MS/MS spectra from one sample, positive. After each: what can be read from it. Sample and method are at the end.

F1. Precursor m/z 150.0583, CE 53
56.0497/8212[C3H6N+ (C2H6O2S lost)] 61.0109/9999[C2H5S+ (C3H7NO2 lost)] 93.0571/3257 102.0548/2968[C4H8NO2+ (CH4S lost)] 104.0530/5424[C4H10NS+ (CH2O2 lost)] 133.0321/6865[C5H9O2S+ (NH3 lost)]
Methionine, C5H11NO2S, [M+H]+, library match (level 2). SMILES CSCCC(N)C(=O)O Isomers are not excluded. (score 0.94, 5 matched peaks). Elutes at 26.6 min.

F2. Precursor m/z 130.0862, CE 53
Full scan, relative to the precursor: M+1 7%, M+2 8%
57.0703/1074[C4H9+ (C2H3NO2 lost)] 71.0129/7026[C3H3O2+ (C3H9N lost)] 74.0967/569[C4H12N+ (C2O2 lost)] 84.0443/342 84.0809/2192[C5H10N+ (CH2O2 lost)] 85.0399/542 88.0394/9999[C3H6NO2+ (C3H6 lost)] 130.0869/775[C6H12NO2+ precursor]
Ion C6H12NO2+, likely [M+H]+ of C6H11NO2; structure open. Estimated probability 0.95. Elutes at 26.8 min.
Possible structures for C6H11NO2 [M+H]+ (probability): 0.09 CC(C)NC(=O)C=CO (in silico); 0.03 3-propoxyprop-2-enamide, CCCOC=CC(N)=O; 0.03 3-hydroxy-N-propylprop-2-enamide, CCCNC(=O)C=CO; 0.85 something else

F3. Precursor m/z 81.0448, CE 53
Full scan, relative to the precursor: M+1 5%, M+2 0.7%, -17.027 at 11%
53.9978/4089 54.0342/9999[C3H4N+ (HCN lost)] 81.0448/5458[C4H5N2+ precursor]
Ion C4H5N2+, likely [M+H]+ of C4H4N2; structure open. Estimated probability 0.90. Elutes at 26.7 min.
Possible structures for C4H4N2 [M+H]+ (probability): 0.30 Pyrimidine, c1cncnc1; 0.17 Pyrazine, c1cnccn1; 0.09 Succinonitrile, N#CCCC#N; 0.08 Pyridazine, c1ccnnc1; 0.06 cyclobut-3-ene-1,2-diimine, N=c1ccc1=N; 0.30 something else

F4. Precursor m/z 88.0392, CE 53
70.0652/3961 71.0130/9999[C3H3O2+ (NH3 lost)] 79.0239/586 88.0395/2261[C3H6NO2+ precursor]
Ion formula C3H6NO2+; adduct and structure open. Estimated probability 1.00. Elutes at 26.8 min.

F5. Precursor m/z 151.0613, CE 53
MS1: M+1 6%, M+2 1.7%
55.0293/505[C2H3N2+ (C4H4N2O lost)] 69.0447/299[C3H5N2+ (C3H2N2O lost)] 81.0448/240[C4H5N2+ (C2H2N2O lost)] 82.0398/465[C3H4N3+ (C3H3NO lost)] 87.0044/209 94.0400/557[C4H4N3+ (C2H3NO lost)] 96.0555/198[C4H6N3+ (C2HNO lost)] 106.0400/361[C5H4N3+ (CH3NO lost)] 108.0559/310[C5H6N3+ (HNCO lost)] 110.0351/1045[C4H4N3O+ (C2H3N lost)]
113.9639/285 124.0505/326[C5H6N3O+ (HCN lost)] 133.0514/711[C6H5N4+ (H2O lost)] 151.0615/9999[C6H7N4O+ precursor]
Ion formula C6H7N4O+; adduct and structure open. Estimated probability 1.00. Elutes at 26.8 min.

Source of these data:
Acquired on: Thermo Q Exactive Orbitrap
This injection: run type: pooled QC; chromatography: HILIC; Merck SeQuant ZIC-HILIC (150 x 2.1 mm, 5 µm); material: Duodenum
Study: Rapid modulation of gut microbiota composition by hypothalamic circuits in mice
